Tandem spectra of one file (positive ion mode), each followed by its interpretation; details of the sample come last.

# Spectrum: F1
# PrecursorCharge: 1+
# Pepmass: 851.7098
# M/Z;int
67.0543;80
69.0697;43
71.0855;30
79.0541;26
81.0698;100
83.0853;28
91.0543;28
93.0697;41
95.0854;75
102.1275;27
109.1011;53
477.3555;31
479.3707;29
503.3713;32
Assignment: C53H96NaO6+; most likely C53H96O6 as [M+Na]+. No structure assigned. Class: Glycerolipids. (p = 0.90). CE 27.5.
Fragment ions: 479.3707: C27H52NaO5+; 109.1011: C8H13+; 95.0854: C7H11+; 93.0697: C7H9+; 91.0543: C7H7+; 83.0853: C6H11+; 81.0698: C6H9+; 79.0541: C6H7+; 71.0855: C5H11+; 69.0697: C5H9+; 67.0543: C5H7+

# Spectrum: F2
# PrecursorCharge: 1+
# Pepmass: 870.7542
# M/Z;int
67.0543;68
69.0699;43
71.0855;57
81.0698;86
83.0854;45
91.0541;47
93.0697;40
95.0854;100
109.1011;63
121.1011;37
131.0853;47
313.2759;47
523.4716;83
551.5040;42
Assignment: The ion is C55H100NO6+. Class: Glycerolipids. (p = 1.00). CE 27.5.
Fragment ions: 551.5040: C35H67O4+; 523.4716: C33H63O4+; 313.2759: C22H35N+•; 131.0853: C10H11+; 109.1011: C8H13+; 95.0854: C7H11+; 93.0697: C7H9+; 91.0541: C7H7+; 83.0854: C6H11+; 81.0698: C6H9+; 71.0855: C5H11+; 69.0699: C5H9+; 67.0543: C5H7+

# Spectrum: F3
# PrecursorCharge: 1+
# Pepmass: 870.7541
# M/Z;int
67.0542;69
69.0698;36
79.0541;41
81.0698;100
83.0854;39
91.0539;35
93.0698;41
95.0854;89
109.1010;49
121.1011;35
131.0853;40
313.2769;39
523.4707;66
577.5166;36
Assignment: The ion is C55H100NO6+. Class: Glycerolipids. (p = 1.00). CE 27.5.
Fragment ions: 577.5166: C37H69O4+; 523.4707: C33H63O4+; 313.2769: C22H35N+•; 131.0853: C10H11+; 109.1010: C8H13+; 95.0854: C7H11+; 93.0698: C7H9+; 91.0539: C7H7+; 83.0854: C6H11+; 81.0698: C6H9+; 79.0541: C6H7+; 69.0698: C5H9+; 67.0542: C5H7+

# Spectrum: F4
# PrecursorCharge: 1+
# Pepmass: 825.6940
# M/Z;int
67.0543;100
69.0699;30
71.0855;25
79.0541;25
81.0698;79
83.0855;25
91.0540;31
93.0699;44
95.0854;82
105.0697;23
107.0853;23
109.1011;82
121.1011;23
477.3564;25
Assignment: Best ion formula, uncertain: C51H94NaO6+. CE 27.5.
Fragment ions: 477.3564: C29H49O5+; 109.1011: C8H13+; 107.0853: C8H11+; 105.0697: C8H9+; 95.0854: C7H11+; 93.0699: C7H9+; 91.0540: C7H7+; 83.0855: C6H11+; 81.0698: C6H9+; 79.0541: C6H7+; 71.0855: C5H11+; 69.0699: C5H9+; 67.0543: C5H7+

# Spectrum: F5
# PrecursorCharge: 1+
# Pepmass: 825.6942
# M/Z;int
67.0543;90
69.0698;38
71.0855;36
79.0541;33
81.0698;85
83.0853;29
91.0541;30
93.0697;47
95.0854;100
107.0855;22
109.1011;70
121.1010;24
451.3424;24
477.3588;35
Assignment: Best ion formula, uncertain: C51H94NaO6+. CE 27.5.
Fragment ions: 451.3424: C27H47O5+; 109.1011: C8H13+; 107.0855: C8H11+; 95.0854: C7H11+; 93.0697: C7H9+; 91.0541: C7H7+; 83.0853: C6H11+; 81.0698: C6H9+; 79.0541: C6H7+; 71.0855: C5H11+; 69.0698: C5H9+; 67.0543: C5H7+

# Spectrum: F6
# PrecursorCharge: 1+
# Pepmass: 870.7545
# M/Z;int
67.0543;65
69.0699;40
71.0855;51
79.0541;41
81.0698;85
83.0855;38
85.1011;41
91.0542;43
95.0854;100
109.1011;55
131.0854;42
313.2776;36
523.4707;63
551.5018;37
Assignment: The ion is C55H100NO6+. Class: Glycerolipids. (p = 1.00). CE 27.5.
Fragment ions: 551.5018: C35H67O4+; 523.4707: C33H63O4+; 131.0854: C10H11+; 109.1011: C8H13+; 95.0854: C7H11+; 91.0542: C7H7+; 85.1011: C6H13+; 83.0855: C6H11+; 81.0698: C6H9+; 79.0541: C6H7+; 71.0855: C5H11+; 69.0699: C5H9+; 67.0543: C5H7+

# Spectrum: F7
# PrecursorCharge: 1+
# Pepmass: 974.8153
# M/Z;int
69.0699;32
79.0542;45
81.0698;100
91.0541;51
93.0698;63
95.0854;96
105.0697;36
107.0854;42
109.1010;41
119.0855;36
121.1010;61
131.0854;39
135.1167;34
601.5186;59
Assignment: triacylglycerol; TG 60:9; C63H104O6; [M+NH4]+. CE 27.5.
Fragment ions: 601.5186: C39H69O4+; 135.1167: C10H15+; 131.0854: C10H11+; 119.0855: C9H11+; 109.1010: C8H13+; 107.0854: C8H11+; 105.0697: C8H9+; 95.0854: C7H11+; 93.0698: C7H9+; 91.0541: C7H7+; 81.0698: C6H9+; 79.0542: C6H7+; 69.0699: C5H9+

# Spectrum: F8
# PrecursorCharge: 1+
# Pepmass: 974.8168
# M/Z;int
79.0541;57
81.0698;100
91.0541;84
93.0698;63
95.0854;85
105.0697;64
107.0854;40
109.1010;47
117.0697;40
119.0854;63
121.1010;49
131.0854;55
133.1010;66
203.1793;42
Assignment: Best ion formula, uncertain: C63H108NO6+. CE 27.5.
Fragment ions: 203.1793: C15H23+; 133.1010: C10H13+; 131.0854: C10H11+; 119.0854: C9H11+; 117.0697: C9H9+; 109.1010: C8H13+; 107.0854: C8H11+; 105.0697: C8H9+; 95.0854: C7H11+; 93.0698: C7H9+; 91.0541: C7H7+; 81.0698: C6H9+; 79.0541: C6H7+

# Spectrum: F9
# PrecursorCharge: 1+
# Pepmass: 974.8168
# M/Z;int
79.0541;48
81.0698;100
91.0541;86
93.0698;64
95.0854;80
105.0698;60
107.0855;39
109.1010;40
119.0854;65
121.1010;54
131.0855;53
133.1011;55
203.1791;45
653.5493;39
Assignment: The ion is C63H108NO6+. Class: Glycerolipids. (p = 1.00). CE 27.5.
Fragment ions: 653.5493: C43H73O4+; 203.1791: C15H23+; 133.1011: C10H13+; 131.0855: C10H11+; 119.0854: C9H11+; 109.1010: C8H13+; 107.0855: C8H11+; 105.0698: C8H9+; 95.0854: C7H11+; 93.0698: C7H9+; 91.0541: C7H7+; 81.0698: C6H9+; 79.0541: C6H7+

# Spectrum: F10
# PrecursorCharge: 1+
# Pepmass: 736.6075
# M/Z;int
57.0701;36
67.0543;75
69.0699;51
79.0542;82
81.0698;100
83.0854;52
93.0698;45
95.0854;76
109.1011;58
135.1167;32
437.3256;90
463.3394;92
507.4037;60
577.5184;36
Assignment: C44H82NO7+; most likely C44H78O7 as [M+NH4]+. No structure assigned. (p = 0.96). CE 27.5.
Fragment ions: 577.5184: C37H69O4+; 507.4037: C31H55O5+; 437.3256: C26H45O5+; 135.1167: C10H15+; 109.1011: C8H13+; 95.0854: C7H11+; 93.0698: C7H9+; 83.0854: C6H11+; 81.0698: C6H9+; 79.0542: C6H7+; 69.0699: C5H9+; 67.0543: C5H7+; 57.0701: C4H9+

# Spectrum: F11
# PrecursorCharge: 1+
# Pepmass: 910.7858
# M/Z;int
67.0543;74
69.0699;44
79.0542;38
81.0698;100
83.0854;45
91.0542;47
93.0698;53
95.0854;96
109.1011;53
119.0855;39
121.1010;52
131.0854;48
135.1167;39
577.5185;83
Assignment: The ion is C58H104NO6+. Class: Glycerolipids. (p = 1.00). CE 27.5.
Fragment ions: 577.5185: C37H69O4+; 135.1167: C10H15+; 131.0854: C10H11+; 119.0855: C9H11+; 109.1011: C8H13+; 95.0854: C7H11+; 93.0698: C7H9+; 91.0542: C7H7+; 83.0854: C6H11+; 81.0698: C6H9+; 79.0542: C6H7+; 69.0699: C5H9+; 67.0543: C5H7+

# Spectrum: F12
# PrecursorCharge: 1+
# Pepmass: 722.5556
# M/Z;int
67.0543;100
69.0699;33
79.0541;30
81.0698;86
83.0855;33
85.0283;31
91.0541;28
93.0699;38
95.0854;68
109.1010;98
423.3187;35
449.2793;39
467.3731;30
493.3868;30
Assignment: The ion is C42H76NO8+. (p = 0.93). CE 27.5.
Fragment ions: 493.3868: C30H53O5+; 467.3731: C28H51O5+; 109.1010: C8H13+; 95.0854: C7H11+; 93.0699: C7H9+; 91.0541: C7H7+; 85.0283: C4H5O2+; 83.0855: C6H11+; 81.0698: C6H9+; 79.0541: C6H7+; 69.0699: C5H9+; 67.0543: C5H7+

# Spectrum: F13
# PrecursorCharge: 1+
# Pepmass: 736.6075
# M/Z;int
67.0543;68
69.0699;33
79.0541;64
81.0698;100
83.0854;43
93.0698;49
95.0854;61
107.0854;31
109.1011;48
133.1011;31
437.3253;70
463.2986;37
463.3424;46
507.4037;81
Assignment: C44H82NO7+; most likely C44H78O7 as [M+NH4]+. No structure assigned. (p = 0.96). CE 27.5.
Fragment ions: 507.4037: C31H55O5+; 463.3424: C28H47O5+; 437.3253: C26H45O5+; 133.1011: C10H13+; 109.1011: C8H13+; 107.0854: C8H11+; 95.0854: C7H11+; 93.0698: C7H9+; 83.0854: C6H11+; 81.0698: C6H9+; 79.0541: C6H7+; 69.0699: C5H9+; 67.0543: C5H7+

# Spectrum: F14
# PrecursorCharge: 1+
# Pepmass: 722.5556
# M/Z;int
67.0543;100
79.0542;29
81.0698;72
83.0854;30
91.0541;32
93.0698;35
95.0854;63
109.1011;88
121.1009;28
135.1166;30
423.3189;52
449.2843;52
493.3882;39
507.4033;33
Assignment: The ion is C42H76NO8+. (p = 0.93). CE 27.5.
Fragment ions: 507.4033: C31H55O5+; 493.3882: C30H53O5+; 135.1166: C10H15+; 109.1011: C8H13+; 95.0854: C7H11+; 93.0698: C7H9+; 91.0541: C7H7+; 83.0854: C6H11+; 81.0698: C6H9+; 79.0542: C6H7+; 67.0543: C5H7+

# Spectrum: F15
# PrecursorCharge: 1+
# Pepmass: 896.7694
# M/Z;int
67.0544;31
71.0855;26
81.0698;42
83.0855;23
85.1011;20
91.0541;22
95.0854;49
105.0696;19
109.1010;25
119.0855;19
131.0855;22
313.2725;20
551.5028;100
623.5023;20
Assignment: Level 3: TG 54:6 | C57H98O6 | [M+NH4]+. CE 27.5.
Fragment ions: 623.5023: C41H67O4+; 551.5028: C35H67O4+; 313.2725: C19H37O3+; 131.0855: C10H11+; 119.0855: C9H11+; 109.1010: C8H13+; 105.0696: C8H9+; 95.0854: C7H11+; 91.0541: C7H7+; 85.1011: C6H13+; 83.0855: C6H11+; 81.0698: C6H9+; 71.0855: C5H11+; 67.0544: C5H7+

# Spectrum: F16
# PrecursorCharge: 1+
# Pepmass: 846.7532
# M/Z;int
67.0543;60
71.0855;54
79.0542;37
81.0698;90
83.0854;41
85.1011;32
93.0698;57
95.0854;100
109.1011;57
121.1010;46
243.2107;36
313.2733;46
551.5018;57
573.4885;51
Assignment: Level 3: TG 50:3 | C53H96O6 | [M+NH4]+. Only the total of carbons and double bonds is known. CE 27.5.
Fragment ions: 573.4885: C37H65O4+; 551.5018: C35H67O4+; 313.2733: C19H37O3+; 243.2107: C18H27+; 109.1011: C8H13+; 95.0854: C7H11+; 93.0698: C7H9+; 85.1011: C6H13+; 83.0854: C6H11+; 81.0698: C6H9+; 79.0542: C6H7+; 71.0855: C5H11+; 67.0543: C5H7+

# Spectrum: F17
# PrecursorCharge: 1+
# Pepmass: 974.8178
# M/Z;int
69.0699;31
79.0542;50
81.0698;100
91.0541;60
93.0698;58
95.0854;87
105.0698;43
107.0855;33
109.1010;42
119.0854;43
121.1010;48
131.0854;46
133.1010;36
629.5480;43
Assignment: Best ion formula, uncertain: C63H108NO6+. CE 27.5.
Fragment ions: 629.5480: C41H73O4+; 133.1010: C10H13+; 131.0854: C10H11+; 119.0854: C9H11+; 109.1010: C8H13+; 107.0855: C8H11+; 105.0698: C8H9+; 95.0854: C7H11+; 93.0698: C7H9+; 91.0541: C7H7+; 81.0698: C6H9+; 79.0542: C6H7+; 69.0699: C5H9+

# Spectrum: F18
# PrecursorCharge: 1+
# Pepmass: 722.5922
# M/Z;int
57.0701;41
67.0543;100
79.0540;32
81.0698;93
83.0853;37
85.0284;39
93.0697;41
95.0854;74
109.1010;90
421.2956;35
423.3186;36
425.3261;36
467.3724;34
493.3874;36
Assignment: Best ion formula, uncertain: C43H80NO7+. (p = 0.51). CE 27.5.
Fragment ions: 493.3874: C30H53O5+; 467.3724: C28H51O5+; 425.3261: C25H45O5+; 421.2956: C25H41O5+; 109.1010: C8H13+; 95.0854: C7H11+; 93.0697: C7H9+; 85.0284: C4H5O2+; 83.0853: C6H11+; 81.0698: C6H9+; 79.0540: C6H7+; 67.0543: C5H7+; 57.0701: C4H9+

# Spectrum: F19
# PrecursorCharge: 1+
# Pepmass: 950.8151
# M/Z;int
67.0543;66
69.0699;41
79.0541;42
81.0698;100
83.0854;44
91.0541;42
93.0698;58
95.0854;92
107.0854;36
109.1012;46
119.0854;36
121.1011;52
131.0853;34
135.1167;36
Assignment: Lipid: TG 58:7 (C61H104O6, [M+NH4]+). Sum composition; the individual chains are not resolved. CE 27.5.
Fragment ions: 135.1167: C10H15+; 131.0853: C10H11+; 119.0854: C9H11+; 109.1012: C8H13+; 107.0854: C8H11+; 95.0854: C7H11+; 93.0698: C7H9+; 91.0541: C7H7+; 83.0854: C6H11+; 81.0698: C6H9+; 79.0541: C6H7+; 69.0699: C5H9+; 67.0543: C5H7+

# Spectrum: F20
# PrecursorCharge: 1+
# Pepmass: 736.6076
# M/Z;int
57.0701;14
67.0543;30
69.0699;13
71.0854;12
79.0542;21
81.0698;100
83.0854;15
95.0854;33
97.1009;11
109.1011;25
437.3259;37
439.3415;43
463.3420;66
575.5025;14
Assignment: Best ion formula, uncertain: C44H82NO7+. (p = 0.80). CE 27.5.
Fragment ions: 575.5025: C37H67O4+; 463.3420: C28H47O5+; 439.3415: C26H47O5+; 437.3259: C26H45O5+; 109.1011: C8H13+; 97.1009: C7H13+; 95.0854: C7H11+; 83.0854: C6H11+; 81.0698: C6H9+; 79.0542: C6H7+; 71.0854: C5H11+; 69.0699: C5H9+; 67.0543: C5H7+; 57.0701: C4H9+

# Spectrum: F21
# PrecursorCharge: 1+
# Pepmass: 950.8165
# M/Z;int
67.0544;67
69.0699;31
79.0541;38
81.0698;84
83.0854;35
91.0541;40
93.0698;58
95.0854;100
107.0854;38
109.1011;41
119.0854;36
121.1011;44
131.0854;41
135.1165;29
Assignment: [M+NH4]+ of TG 58:7, C61H104O6 (rule-based lipid annotation). Only the total of carbons and double bonds is known. CE 27.5.
Fragment ions: 135.1165: C10H15+; 131.0854: C10H11+; 119.0854: C9H11+; 109.1011: C8H13+; 107.0854: C8H11+; 95.0854: C7H11+; 93.0698: C7H9+; 91.0541: C7H7+; 83.0854: C6H11+; 81.0698: C6H9+; 79.0541: C6H7+; 69.0699: C5H9+; 67.0544: C5H7+

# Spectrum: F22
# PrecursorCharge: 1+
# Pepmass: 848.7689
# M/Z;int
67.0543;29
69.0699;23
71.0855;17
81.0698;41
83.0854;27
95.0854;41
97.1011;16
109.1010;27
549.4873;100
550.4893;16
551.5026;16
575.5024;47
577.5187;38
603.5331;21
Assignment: Lipid: TG 50:2 (C53H98O6, [M+NH4]+). CE 27.5.
Fragment ions: 603.5331: C39H71O4+; 577.5187: C37H69O4+; 575.5024: C37H67O4+; 551.5026: C35H67O4+; 549.4873: C35H65O4+; 109.1010: C8H13+; 97.1011: C7H13+; 95.0854: C7H11+; 83.0854: C6H11+; 81.0698: C6H9+; 71.0855: C5H11+; 69.0699: C5H9+; 67.0543: C5H7+

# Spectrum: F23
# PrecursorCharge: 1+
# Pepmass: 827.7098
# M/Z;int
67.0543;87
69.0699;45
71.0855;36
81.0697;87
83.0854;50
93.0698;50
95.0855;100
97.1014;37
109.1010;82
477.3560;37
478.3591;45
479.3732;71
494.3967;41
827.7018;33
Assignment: Best ion formula, uncertain: C51H96NaO6+. CE 27.5.
Fragment ions: 827.7018: C51H96NaO6+ precursor; 494.3967: C30H54O5+•; 479.3732: C29H51O5+; 477.3560: C29H49O5+; 109.1010: C8H13+; 97.1014: C7H13+; 95.0855: C7H11+; 93.0698: C7H9+; 83.0854: C6H11+; 81.0697: C6H9+; 71.0855: C5H11+; 69.0699: C5H9+; 67.0543: C5H7+

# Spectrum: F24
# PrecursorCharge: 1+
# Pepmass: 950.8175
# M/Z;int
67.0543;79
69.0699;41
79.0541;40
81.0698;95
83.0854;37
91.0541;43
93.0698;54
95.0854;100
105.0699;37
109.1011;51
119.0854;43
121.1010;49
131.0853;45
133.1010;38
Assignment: [M+NH4]+ of TG 58:7, C61H104O6 (rule-based lipid annotation). CE 27.5.
Fragment ions: 133.1010: C10H13+; 131.0853: C10H11+; 119.0854: C9H11+; 109.1011: C8H13+; 105.0699: C8H9+; 95.0854: C7H11+; 93.0698: C7H9+; 91.0541: C7H7+; 83.0854: C6H11+; 81.0698: C6H9+; 79.0541: C6H7+; 69.0699: C5H9+; 67.0543: C5H7+

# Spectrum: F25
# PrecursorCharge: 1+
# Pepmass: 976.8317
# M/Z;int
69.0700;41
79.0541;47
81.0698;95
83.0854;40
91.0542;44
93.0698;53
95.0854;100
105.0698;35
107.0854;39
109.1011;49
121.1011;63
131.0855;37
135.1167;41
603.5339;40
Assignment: The ion is C63H110NO6+. Class: Glycerolipids. (p = 0.99). CE 27.5.
Fragment ions: 603.5339: C39H71O4+; 135.1167: C10H15+; 131.0855: C10H11+; 109.1011: C8H13+; 107.0854: C8H11+; 105.0698: C8H9+; 95.0854: C7H11+; 93.0698: C7H9+; 91.0542: C7H7+; 83.0854: C6H11+; 81.0698: C6H9+; 79.0541: C6H7+; 69.0700: C5H9+

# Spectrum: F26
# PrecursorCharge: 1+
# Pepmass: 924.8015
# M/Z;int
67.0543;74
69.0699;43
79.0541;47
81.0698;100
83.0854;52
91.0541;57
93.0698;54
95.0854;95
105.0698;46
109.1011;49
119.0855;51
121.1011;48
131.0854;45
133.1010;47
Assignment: Level 3: TG 56:6 | C59H102O6 | [M+NH4]+. CE 27.5.
Fragment ions: 133.1010: C10H13+; 131.0854: C10H11+; 119.0855: C9H11+; 109.1011: C8H13+; 105.0698: C8H9+; 95.0854: C7H11+; 93.0698: C7H9+; 91.0541: C7H7+; 83.0854: C6H11+; 81.0698: C6H9+; 79.0541: C6H7+; 69.0699: C5H9+; 67.0543: C5H7+

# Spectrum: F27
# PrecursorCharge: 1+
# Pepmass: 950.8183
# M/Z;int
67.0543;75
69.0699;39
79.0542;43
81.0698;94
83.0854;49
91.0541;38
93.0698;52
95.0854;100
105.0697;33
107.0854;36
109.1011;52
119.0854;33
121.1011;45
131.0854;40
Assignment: Best ion formula, uncertain: C61H108NO6+. CE 27.5.
Fragment ions: 131.0854: C10H11+; 119.0854: C9H11+; 109.1011: C8H13+; 107.0854: C8H11+; 105.0697: C8H9+; 95.0854: C7H11+; 93.0698: C7H9+; 91.0541: C7H7+; 83.0854: C6H11+; 81.0698: C6H9+; 79.0542: C6H7+; 69.0699: C5H9+; 67.0543: C5H7+

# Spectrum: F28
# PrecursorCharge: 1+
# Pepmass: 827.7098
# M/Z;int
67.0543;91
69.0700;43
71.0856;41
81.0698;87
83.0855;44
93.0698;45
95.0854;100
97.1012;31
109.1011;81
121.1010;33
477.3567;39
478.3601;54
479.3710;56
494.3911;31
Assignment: Best ion formula, uncertain: C51H96NaO6+. CE 27.5.
Fragment ions: 477.3567: C29H49O5+; 109.1011: C8H13+; 97.1012: C7H13+; 95.0854: C7H11+; 93.0698: C7H9+; 83.0855: C6H11+; 81.0698: C6H9+; 71.0856: C5H11+; 69.0700: C5H9+; 67.0543: C5H7+

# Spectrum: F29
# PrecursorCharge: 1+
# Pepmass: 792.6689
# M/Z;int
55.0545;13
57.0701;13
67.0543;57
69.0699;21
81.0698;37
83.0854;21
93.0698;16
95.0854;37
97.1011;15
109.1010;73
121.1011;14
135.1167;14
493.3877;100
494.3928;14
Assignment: Best ion formula, uncertain: C48H90NO7+. CE 27.5.
Fragment ions: 493.3877: C30H53O5+; 135.1167: C10H15+; 109.1010: C8H13+; 97.1011: C7H13+; 95.0854: C7H11+; 93.0698: C7H9+; 83.0854: C6H11+; 81.0698: C6H9+; 69.0699: C5H9+; 67.0543: C5H7+; 57.0701: C4H9+; 55.0545: C4H7+

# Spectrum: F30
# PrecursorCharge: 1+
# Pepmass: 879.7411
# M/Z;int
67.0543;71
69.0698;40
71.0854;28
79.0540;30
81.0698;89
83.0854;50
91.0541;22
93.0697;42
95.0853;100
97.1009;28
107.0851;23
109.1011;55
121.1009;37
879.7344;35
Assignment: C55H100NaO6+; most likely C55H100O6 as [M+Na]+. No structure assigned. Class: Glycerolipids. (p = 0.90). CE 27.5.
Fragment ions: 879.7344: C55H100NaO6+ precursor; 109.1011: C8H13+; 107.0851: C8H11+; 97.1009: C7H13+; 95.0853: C7H11+; 93.0697: C7H9+; 91.0541: C7H7+; 83.0854: C6H11+; 81.0698: C6H9+; 79.0540: C6H7+; 71.0854: C5H11+; 69.0698: C5H9+; 67.0543: C5H7+
